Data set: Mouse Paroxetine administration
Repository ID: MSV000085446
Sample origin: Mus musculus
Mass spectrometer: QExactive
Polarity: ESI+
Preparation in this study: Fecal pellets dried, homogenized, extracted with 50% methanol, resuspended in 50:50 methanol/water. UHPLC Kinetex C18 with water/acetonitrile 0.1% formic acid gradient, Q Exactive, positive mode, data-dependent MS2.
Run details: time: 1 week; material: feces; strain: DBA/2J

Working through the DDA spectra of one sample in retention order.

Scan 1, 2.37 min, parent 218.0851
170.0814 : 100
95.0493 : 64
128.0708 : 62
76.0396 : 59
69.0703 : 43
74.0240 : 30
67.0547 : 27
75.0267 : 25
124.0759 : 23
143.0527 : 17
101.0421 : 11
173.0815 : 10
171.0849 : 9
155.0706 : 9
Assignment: Ion C9H16NO3S+, likely [M+H]+ of C9H15NO3S; structure open. Estimated probability 0.84.
Annotated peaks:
  170.0814 = C8H12NO3+
  155.0706 = C8H11O3+
  143.0527 = C7H11OS+
  128.0708 = C6H10NO2+
  124.0759 = C7H10NO+
  101.0421 = C5H9S+
  95.0493 = C6H7O+
  76.0396 = C2H6NO2+
  75.0267 = C3H7S+
  74.0240 = C2H4NO2+
  69.0703 = C5H9+
  67.0547 = C5H7+

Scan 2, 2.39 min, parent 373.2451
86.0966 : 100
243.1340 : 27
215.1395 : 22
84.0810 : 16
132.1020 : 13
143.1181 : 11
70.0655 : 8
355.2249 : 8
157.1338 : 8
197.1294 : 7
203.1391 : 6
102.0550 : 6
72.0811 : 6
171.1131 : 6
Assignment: Ion C17H33N4O5+, likely [M+H]+ of C17H32N4O5; structure open. Estimated probability 0.94.
Annotated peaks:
  243.1340 = C11H19N2O4+
  215.1395 = C10H19N2O3+
  203.1391 = C9H19N2O3+
  197.1294 = C10H17N2O2+
  171.1131 = C8H15N2O2+
  157.1338 = C8H17N2O+
  143.1181 = C7H15N2O+
  132.1020 = C6H14NO2+
  102.0550 = C4H8NO2+
  86.0966 = C5H12N+
  84.0810 = C5H10N+
  72.0811 = C4H10N+
  70.0655 = C4H8N+

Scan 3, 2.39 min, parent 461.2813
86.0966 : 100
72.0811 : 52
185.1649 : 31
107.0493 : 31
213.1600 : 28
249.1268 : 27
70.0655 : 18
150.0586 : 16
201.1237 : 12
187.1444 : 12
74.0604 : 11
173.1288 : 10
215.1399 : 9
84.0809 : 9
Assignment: Ion C21H41N4O5S+, likely [M+H]+ of C21H40N4O5S; structure open. Estimated probability 0.90.
Annotated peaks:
  215.1399 = C10H19N2O3+
  213.1600 = C11H21N2O2+
  201.1237 = C9H17N2O3+
  187.1444 = C9H19N2O2+
  185.1649 = C10H21N2O+
  173.1288 = C8H17N2O2+
  150.0586 = C5H12NO2S+
  107.0493 = C7H7O+
  86.0966 = C5H12N+
  84.0809 = C5H10N+
  74.0604 = C3H8NO+
  72.0811 = C4H10N+
  70.0655 = C4H8N+

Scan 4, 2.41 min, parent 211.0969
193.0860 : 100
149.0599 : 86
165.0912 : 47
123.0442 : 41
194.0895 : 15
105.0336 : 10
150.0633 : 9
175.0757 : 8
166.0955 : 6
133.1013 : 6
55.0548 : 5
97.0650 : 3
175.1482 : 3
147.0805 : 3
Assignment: Ion C11H15O4+, likely [M+H]+ of C11H14O4; structure open. Estimated probability 0.98.
Annotated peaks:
  193.0860 = C11H13O3+
  175.0757 = C11H11O2+
  165.0912 = C10H13O2+
  149.0599 = C9H9O2+
  133.1013 = C10H13+
  123.0442 = C7H7O2+
  105.0336 = C7H5O+
  55.0548 = C4H7+
Structure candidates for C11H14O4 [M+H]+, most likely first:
  O=C(O)CCCCc1cc(O)cc(O)c1 (0.42)
  5-34DiHydroxyPhenylValeric acid, O=C(O)CCCCc1ccc(O)c(O)c1 (0.08)
  something else (0.50)

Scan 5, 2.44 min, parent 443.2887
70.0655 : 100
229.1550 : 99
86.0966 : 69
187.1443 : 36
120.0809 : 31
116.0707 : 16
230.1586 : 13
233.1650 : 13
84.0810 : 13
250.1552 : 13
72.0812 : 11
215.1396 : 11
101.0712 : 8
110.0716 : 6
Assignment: Ion C21H39N4O6+, likely [M+H]+ of C21H38N4O6; structure open. Estimated probability 0.99.
Annotated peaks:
  250.1552 = C13H20N3O2+
  233.1650 = C14H21N2O+
  229.1550 = C11H21N2O3+
  215.1396 = C10H19N2O3+
  187.1443 = C9H19N2O2+
  120.0809 = C8H10N+
  116.0707 = C5H10NO2+
  110.0716 = C5H8N3+
  101.0712 = C4H9N2O+
  86.0966 = C5H12N+
  84.0810 = C5H10N+
  72.0812 = C4H10N+
  70.0655 = C4H8N+

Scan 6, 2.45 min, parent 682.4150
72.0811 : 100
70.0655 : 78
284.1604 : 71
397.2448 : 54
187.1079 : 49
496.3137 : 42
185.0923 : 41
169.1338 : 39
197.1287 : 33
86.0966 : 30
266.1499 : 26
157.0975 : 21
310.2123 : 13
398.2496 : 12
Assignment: Ion C32H56N7O9+, likely [M+H]+ of C32H55N7O9; structure open. Class: Polypeptides. Estimated probability 0.98.
Annotated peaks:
  496.3137 = C24H42N5O6+
  310.2123 = C16H28N3O3+
  266.1499 = C13H20N3O3+
  197.1287 = C10H17N2O2+
  187.1079 = C8H15N2O3+
  185.0923 = C8H13N2O3+
  169.1338 = C9H17N2O+
  157.0975 = C7H13N2O2+
  86.0966 = C5H12N+
  72.0811 = C4H10N+
  70.0655 = C4H8N+

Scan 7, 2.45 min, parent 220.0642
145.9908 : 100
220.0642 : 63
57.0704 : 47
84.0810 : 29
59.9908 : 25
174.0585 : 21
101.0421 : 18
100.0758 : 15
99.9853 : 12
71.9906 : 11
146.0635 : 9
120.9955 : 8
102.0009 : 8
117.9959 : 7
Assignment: Ion C8H14NO4S+, likely [M+H]+ of C8H13NO4S; structure open. Estimated probability 0.98.
Annotated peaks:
  220.0642 = C8H14NO4S+ precursor
  174.0585 = C7H12NO2S+
  146.0635 = C6H12NOS+
  145.9908 = C4H4NO3S+
  120.9955 = C3H5O3S+
  117.9959 = C3H4NO2S+
  102.0009 = C3H4NOS+
  101.0421 = C5H9S+
  100.0758 = C5H10NO+
  99.9853 = C3H2NOS+
  84.0810 = C5H10N+
  71.9906 = C2H2NS+
  59.9908 = CH2NS+
  57.0704 = C4H9+

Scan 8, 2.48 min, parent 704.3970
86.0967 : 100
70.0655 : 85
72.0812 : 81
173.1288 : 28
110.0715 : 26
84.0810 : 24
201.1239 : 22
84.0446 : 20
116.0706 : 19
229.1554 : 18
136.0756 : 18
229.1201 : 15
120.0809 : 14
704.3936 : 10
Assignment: Ion C32H55N7NaO9+, likely [M+Na]+ of C32H55N7O9; structure open. This ion alone may not settle the call. Estimated probability 0.91.
Annotated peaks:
  704.3936 = C32H55N7NaO9+ precursor
  201.1239 = C9H17N2O3+
  173.1288 = C8H17N2O2+
  136.0756 = C8H10NO+
  120.0809 = C8H10N+
  116.0706 = C5H10NO2+
  110.0715 = C5H8N3+
  86.0967 = C5H12N+
  84.0810 = C5H10N+
  84.0446 = C4H6NO+
  72.0812 = C4H10N+
  70.0655 = C4H8N+

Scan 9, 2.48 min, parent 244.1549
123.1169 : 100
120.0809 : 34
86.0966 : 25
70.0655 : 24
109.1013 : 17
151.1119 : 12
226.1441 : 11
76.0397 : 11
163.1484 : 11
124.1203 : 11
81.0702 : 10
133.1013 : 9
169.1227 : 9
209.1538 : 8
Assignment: Ion formula C12H22NO4+; adduct and structure open. Estimated probability 0.99.
Annotated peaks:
  226.1441 = C12H20NO3+
  169.1227 = C10H17O2+
  151.1119 = C10H15O+
  133.1013 = C10H13+
  123.1169 = C9H15+
  120.0809 = C8H10N+
  109.1013 = C8H13+
  86.0966 = C5H12N+
  81.0702 = C6H9+
  76.0397 = C2H6NO2+
  70.0655 = C4H8N+

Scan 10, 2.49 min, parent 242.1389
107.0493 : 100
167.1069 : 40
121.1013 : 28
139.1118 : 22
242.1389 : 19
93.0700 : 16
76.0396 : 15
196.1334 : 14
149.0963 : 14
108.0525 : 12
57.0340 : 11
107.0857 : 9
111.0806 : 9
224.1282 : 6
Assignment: Ion formula C12H20NO4+; adduct and structure open. Estimated probability 1.00.
Annotated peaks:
  242.1389 = C12H20NO4+ precursor
  224.1282 = C12H18NO3+
  196.1334 = C11H18NO2+
  167.1069 = C10H15O2+
  149.0963 = C10H13O+
  139.1118 = C9H15O+
  121.1013 = C9H13+
  111.0806 = C7H11O+
  107.0857 = C8H11+
  107.0493 = C7H7O+
  93.0700 = C7H9+
  76.0396 = C2H6NO2+
  57.0340 = C3H5O+

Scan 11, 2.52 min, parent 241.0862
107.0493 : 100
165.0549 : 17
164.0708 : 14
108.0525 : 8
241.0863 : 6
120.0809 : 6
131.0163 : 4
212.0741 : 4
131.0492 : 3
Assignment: Ion C15H13O3+, likely [M+H]+ of C15H12O3; structure open. Estimated probability 0.91.
Annotated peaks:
  241.0863 = C15H13O3+ precursor
  165.0549 = C9H9O3+
  107.0493 = C7H7O+
Structure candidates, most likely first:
  Phenoxodiol, Oc1ccc(C2=Cc3ccc(O)cc3OC2)cc1 as [M+H]+ (0.13)
  6a,11a-dihydro-6H-[1]benzofuro[3,2-c]chromen-3-ol, Oc1ccc2c(c1)OCC1c3ccccc3OC21 as [M+H]+ (0.08)
  2-[(4-hydroxyphenyl)methyl]-1-benzofuran-6-ol, Oc1ccc(Cc2cc3ccc(O)cc3o2)cc1 as [M+H]+ (0.04)
  tetrahydrodaidzein, Oc1ccc(C2COc3cc(O)ccc3C2O)cc1 as [M+H-H2O]+ (0.03)
  something else (0.72)

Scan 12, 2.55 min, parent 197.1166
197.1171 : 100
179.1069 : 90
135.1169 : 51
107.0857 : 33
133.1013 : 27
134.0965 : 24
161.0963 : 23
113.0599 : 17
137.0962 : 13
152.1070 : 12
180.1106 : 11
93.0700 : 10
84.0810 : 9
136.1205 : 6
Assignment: Formula C11H16O3, ion [M+H]+. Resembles Loliolide (C1(O)CC(C)(C)C2=CC(=O)OC2(C)C1) but not peak for peak; possibly an isomer.
Annotated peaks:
  197.1171 = C11H17O3+ precursor
  179.1069 = C11H15O2+
  161.0963 = C11H13O+
  137.0962 = C9H13O+
  135.1169 = C10H15+
  133.1013 = C10H13+
  113.0599 = C6H9O2+
  107.0857 = C8H11+
  93.0700 = C7H9+

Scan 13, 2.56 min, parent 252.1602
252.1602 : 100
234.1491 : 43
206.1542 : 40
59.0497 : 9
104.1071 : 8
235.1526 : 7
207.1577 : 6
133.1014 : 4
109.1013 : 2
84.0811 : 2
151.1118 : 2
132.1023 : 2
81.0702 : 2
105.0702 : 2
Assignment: Ion formula C14H22NO3+; adduct and structure open. Estimated probability 1.00.
Annotated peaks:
  252.1602 = C14H22NO3+ precursor
  234.1491 = C14H20NO2+
  206.1542 = C13H20NO+
  151.1118 = C10H15O+
  133.1014 = C10H13+
  132.1023 = C6H14NO2+
  109.1013 = C8H13+
  104.1071 = C5H14NO+
  84.0811 = C5H10N+
  81.0702 = C6H9+
  59.0497 = C3H7O+

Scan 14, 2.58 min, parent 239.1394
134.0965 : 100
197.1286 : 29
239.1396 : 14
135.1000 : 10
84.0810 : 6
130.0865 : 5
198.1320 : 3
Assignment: Ion formula C12H19N2O3+; adduct and structure open. Class: Carboxylic acids and derivatives. Estimated probability 1.00.
Annotated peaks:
  239.1396 = C12H19N2O3+ precursor
  197.1286 = C10H17N2O2+
  134.0965 = C9H12N+
  130.0865 = C6H12NO2+
  84.0810 = C5H10N+

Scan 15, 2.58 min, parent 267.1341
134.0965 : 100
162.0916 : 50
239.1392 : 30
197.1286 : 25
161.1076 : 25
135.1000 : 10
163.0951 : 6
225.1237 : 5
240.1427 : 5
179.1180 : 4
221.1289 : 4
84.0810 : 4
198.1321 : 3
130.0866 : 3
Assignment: Ion C13H19N2O4+, likely [M+H]+ of C13H18N2O4; structure open. Estimated probability 0.91.
Annotated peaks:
  239.1392 = C12H19N2O3+
  225.1237 = C11H17N2O3+
  221.1289 = C12H17N2O2+
  197.1286 = C10H17N2O2+
  179.1180 = C10H15N2O+
  162.0916 = C10H12NO+
  161.1076 = C10H13N2+
  134.0965 = C9H12N+
Structure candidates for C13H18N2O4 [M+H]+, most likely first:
  CC(=O)NC(CCCCn1cccc1C=O)C(=O)O (in silico) (0.19)
  something else (0.81)

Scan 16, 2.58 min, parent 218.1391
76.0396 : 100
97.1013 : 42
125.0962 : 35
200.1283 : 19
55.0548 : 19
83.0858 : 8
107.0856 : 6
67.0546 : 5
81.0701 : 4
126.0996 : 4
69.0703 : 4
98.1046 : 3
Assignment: Ion formula C10H20NO4+; adduct and structure open. Estimated probability 1.00.
Annotated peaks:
  200.1283 = C10H18NO3+
  125.0962 = C8H13O+
  107.0856 = C8H11+
  97.1013 = C7H13+
  83.0858 = C6H11+
  81.0701 = C6H9+
  76.0396 = C2H6NO2+
  67.0546 = C5H7+
  55.0548 = C4H7+

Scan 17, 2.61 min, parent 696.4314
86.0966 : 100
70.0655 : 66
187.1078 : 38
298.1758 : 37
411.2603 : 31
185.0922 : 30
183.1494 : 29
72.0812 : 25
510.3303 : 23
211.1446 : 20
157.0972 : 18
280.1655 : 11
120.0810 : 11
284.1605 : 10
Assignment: Ion C33H58N7O9+, likely [M+H]+ of C33H57N7O9; structure open. Estimated probability 0.99.
Annotated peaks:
  298.1758 = C14H24N3O4+
  280.1655 = C14H22N3O3+
  211.1446 = C11H19N2O2+
  187.1078 = C8H15N2O3+
  185.0922 = C8H13N2O3+
  183.1494 = C10H19N2O+
  157.0972 = C7H13N2O2+
  120.0810 = C8H10N+
  86.0966 = C5H12N+
  72.0812 = C4H10N+
  70.0655 = C4H8N+

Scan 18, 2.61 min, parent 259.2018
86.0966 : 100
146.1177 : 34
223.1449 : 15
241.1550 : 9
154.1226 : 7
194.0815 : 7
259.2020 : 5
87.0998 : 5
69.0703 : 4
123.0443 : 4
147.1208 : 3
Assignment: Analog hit: H-Leu-Ile-OH | CCC(C)C(NC(=O)C(N)CC(C)C)C(=O)O | [M+H]+ | delta +14.0157 | +CH2. Ion C13H27N2O3+, neutral C13H26N2O3. The scaffold is a hypothesis.
Annotated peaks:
  259.2020 = C13H27N2O3+ precursor
  146.1177 = C7H16NO2+
  86.0966 = C5H12N+
  69.0703 = C5H9+

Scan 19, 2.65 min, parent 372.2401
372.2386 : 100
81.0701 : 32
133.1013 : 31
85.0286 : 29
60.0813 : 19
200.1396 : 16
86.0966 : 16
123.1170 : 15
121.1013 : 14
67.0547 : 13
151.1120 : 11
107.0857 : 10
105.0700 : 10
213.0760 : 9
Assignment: CAR 12:2;O2, C19H33NO6, [M+H]+; acylcarnitine by its class-specific fragments. The places of the oxygens and of any double bond are not determined.
Annotated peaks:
  372.2386 = C19H34NO6+ precursor
  213.0760 = C10H13O5+
  151.1120 = C10H15O+
  133.1013 = C10H13+
  123.1170 = C9H15+
  121.1013 = C9H13+
  107.0857 = C8H11+
  105.0700 = C8H9+
  86.0966 = C5H12N+
  85.0286 = C4H5O2+
  81.0701 = C6H9+
  67.0547 = C5H7+
  60.0813 = C3H10N+

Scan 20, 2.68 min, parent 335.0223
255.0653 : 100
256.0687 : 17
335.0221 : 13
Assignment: Ion C15H11O7S+, likely [M+H]+ of C15H10O7S; structure open. Estimated probability 0.99.
Annotated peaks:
  335.0221 = C15H11O7S+ precursor
  255.0653 = C15H11O4+
Structure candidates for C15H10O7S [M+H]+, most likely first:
  Daidzein 4'-sulfate, O=c1c(-c2ccc(OS(=O)(=O)O)cc2)coc2cc(O)ccc12 (0.19)
  [3-(4-hydroxyphenyl)-4-oxochromen-7-yl] hydrogen sulfate, O=c1c(-c2ccc(O)cc2)coc2cc(OS(=O)(=O)O)ccc12 (0.06)
  something else (0.75)

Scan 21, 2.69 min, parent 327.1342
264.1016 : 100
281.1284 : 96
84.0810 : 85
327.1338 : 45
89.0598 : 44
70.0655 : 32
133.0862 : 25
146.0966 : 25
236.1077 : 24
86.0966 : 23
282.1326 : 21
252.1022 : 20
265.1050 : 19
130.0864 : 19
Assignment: Ion C18H19N2O4+, likely [M+H]+ of C18H18N2O4; structure open. Estimated probability 0.79.
Annotated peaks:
  327.1338 = C18H19N2O4+ precursor
  281.1284 = C17H17N2O2+
  264.1016 = C17H14NO2+
  252.1022 = C16H14NO2+
  236.1077 = C16H14NO+
  146.0966 = C10H12N+
  130.0864 = C6H12NO2+
  86.0966 = C5H12N+
  84.0810 = C5H10N+
  70.0655 = C4H8N+
Structure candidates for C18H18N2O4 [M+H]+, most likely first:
  NC(CCCCN1C(=O)c2cccc3cccc(c23)C1=O)C(=O)O (in silico) (0.18)
  something else (0.82)

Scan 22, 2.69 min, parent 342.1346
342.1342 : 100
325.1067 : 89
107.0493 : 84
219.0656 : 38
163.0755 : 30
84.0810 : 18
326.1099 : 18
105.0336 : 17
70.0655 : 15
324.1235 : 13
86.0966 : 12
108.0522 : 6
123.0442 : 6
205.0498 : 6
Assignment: Ion formula C19H20NO5+; adduct and structure open. Estimated probability 0.93.
Annotated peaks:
  342.1342 = C19H20NO5+ precursor
  325.1067 = C19H17O5+
  324.1235 = C19H18NO4+
  219.0656 = C12H11O4+
  205.0498 = C11H9O4+
  163.0755 = C10H11O2+
  123.0442 = C7H7O2+
  107.0493 = C7H7O+
  105.0336 = C7H5O+
  86.0966 = C5H12N+
  84.0810 = C5H10N+
  70.0655 = C4H8N+

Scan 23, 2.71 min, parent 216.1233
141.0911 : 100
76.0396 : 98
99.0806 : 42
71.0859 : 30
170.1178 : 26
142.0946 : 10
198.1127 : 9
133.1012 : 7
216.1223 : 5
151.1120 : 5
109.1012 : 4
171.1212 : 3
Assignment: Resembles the [M+H]+ spectrum of 3-oxo-C8-homoserine lactone (CCCCCC(=O)CC(=O)NC1CCOC1=O, m/z 242.1387); the precursor differs by -C2H2. Ion C10H18NO4+, neutral C10H17NO4. The link is tentative.
Annotated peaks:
  216.1223 = C10H18NO4+ precursor
  198.1127 = C10H16NO3+
  170.1178 = C9H16NO2+
  141.0911 = C8H13O2+
  99.0806 = C6H11O+
  76.0396 = C2H6NO2+
  71.0859 = C5H11+

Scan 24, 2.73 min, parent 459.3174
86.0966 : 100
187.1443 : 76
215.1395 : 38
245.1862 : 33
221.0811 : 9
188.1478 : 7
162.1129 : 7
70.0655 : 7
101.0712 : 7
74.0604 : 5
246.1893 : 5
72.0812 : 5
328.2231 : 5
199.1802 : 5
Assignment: Ion C22H43N4O6+, likely [M+H]+ of C22H42N4O6; structure open. Estimated probability 0.94.
Annotated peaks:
  328.2231 = C16H30N3O4+
  245.1862 = C12H25N2O3+
  215.1395 = C10H19N2O3+
  199.1802 = C11H23N2O+
  187.1443 = C9H19N2O2+
  162.1129 = C7H16NO3+
  101.0712 = C4H9N2O+
  86.0966 = C5H12N+
  74.0604 = C3H8NO+
  72.0812 = C4H10N+
  70.0655 = C4H8N+

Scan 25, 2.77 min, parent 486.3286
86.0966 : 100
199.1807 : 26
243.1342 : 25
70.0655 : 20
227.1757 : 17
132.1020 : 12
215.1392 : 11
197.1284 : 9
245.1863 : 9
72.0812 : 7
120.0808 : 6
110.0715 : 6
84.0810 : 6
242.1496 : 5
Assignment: Ion formula C23H44N5O6+; adduct and structure open. Estimated probability 0.90.
Annotated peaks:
  245.1863 = C12H25N2O3+
  243.1342 = C11H19N2O4+
  242.1496 = C11H20N3O3+
  227.1757 = C12H23N2O2+
  215.1392 = C10H19N2O3+
  199.1807 = C11H23N2O+
  197.1284 = C10H17N2O2+
  132.1020 = C6H14NO2+
  120.0808 = C8H10N+
  110.0715 = C5H8N3+
  86.0966 = C5H12N+
  84.0810 = C5H10N+
  72.0812 = C4H10N+
  70.0655 = C4H8N+

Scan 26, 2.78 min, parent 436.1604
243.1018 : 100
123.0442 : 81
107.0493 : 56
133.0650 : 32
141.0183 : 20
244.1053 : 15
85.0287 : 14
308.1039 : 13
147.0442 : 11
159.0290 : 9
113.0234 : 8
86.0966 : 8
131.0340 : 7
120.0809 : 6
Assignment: Ion C21H26NO9+, likely [M+NH4]+ of C21H22O9; structure open. Estimated probability 0.97.
Annotated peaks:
  308.1039 = C19H16O4+•
  243.1018 = C15H15O3+
  159.0290 = C6H7O5+
  147.0442 = C9H7O2+
  141.0183 = C6H5O4+
  133.0650 = C9H9O+
  131.0340 = C5H7O4+
  123.0442 = C7H7O2+
  113.0234 = C5H5O3+
  107.0493 = C7H7O+
  85.0287 = C4H5O2+
Structure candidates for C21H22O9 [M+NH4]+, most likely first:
  Equol 7-O-glucuronide, O=C(O)C1OC(Oc2ccc3c(c2)OCC(c2ccc(O)cc2)C3)C(O)C(O)C1O (0.17)
  something else (0.83)

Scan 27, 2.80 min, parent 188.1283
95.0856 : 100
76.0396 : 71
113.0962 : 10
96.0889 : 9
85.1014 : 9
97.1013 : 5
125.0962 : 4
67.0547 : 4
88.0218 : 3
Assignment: Ion C9H18NO3+, likely [M+H]+ of C9H17NO3; structure open. Class: Carboxylic acids and derivatives. Estimated probability 0.99.
Annotated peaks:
  125.0962 = C8H13O+
  113.0962 = C7H13O+
  97.1013 = C7H13+
  95.0856 = C7H11+
  85.1014 = C6H13+
  76.0396 = C2H6NO2+
Structure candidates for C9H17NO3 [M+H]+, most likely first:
  N-Heptanoylglycine, CCCCCCC(=O)NCC(=O)O (0.47)
  4-methylhexanoylglycine, CCC(C)CCC(=O)NCC(=O)O (0.14)
  CC(C)CCCC(=O)NCC(=O)O (in silico) (0.04)
  something else (0.35)

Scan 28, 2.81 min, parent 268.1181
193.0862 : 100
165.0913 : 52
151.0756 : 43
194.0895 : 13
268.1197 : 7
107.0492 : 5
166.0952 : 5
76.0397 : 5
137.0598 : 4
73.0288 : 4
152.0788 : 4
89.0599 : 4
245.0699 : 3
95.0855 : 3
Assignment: Ion formula C13H18NO5+; adduct and structure open. Estimated probability 1.00.
Annotated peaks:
  268.1197 = C13H18NO5+ precursor
  193.0862 = C11H13O3+
  165.0913 = C10H13O2+
  151.0756 = C9H11O2+
  137.0598 = C8H9O2+
  107.0492 = C7H7O+
  76.0397 = C2H6NO2+
  73.0288 = C3H5O2+

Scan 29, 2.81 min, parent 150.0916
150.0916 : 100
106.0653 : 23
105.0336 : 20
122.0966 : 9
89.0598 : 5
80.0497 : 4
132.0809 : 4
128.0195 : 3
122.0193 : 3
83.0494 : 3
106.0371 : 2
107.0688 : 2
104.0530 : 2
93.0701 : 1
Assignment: Ion formula C9H12NO+; adduct and structure open. Estimated probability 0.99.
Annotated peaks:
  150.0916 = C9H12NO+ precursor
  132.0809 = C9H10N+
  122.0966 = C8H12N+
  106.0653 = C7H8N+
  105.0336 = C7H5O+
  93.0701 = C7H9+
  83.0494 = C5H7O+
  80.0497 = C5H6N+

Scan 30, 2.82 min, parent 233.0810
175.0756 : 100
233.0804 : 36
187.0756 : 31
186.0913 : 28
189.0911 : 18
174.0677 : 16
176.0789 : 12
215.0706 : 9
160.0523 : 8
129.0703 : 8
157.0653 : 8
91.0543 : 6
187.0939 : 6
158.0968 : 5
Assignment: Ion C13H13O4+, likely [M+H]+ of C13H12O4; structure open. Estimated probability 0.90.
Annotated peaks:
  233.0804 = C13H13O4+ precursor
  215.0706 = C13H11O3+
  189.0911 = C12H13O2+
  187.0756 = C12H11O2+
  175.0756 = C11H11O2+
  174.0677 = C11H10O2+•
  157.0653 = C11H9O+
  129.0703 = C10H9+
  91.0543 = C7H7+
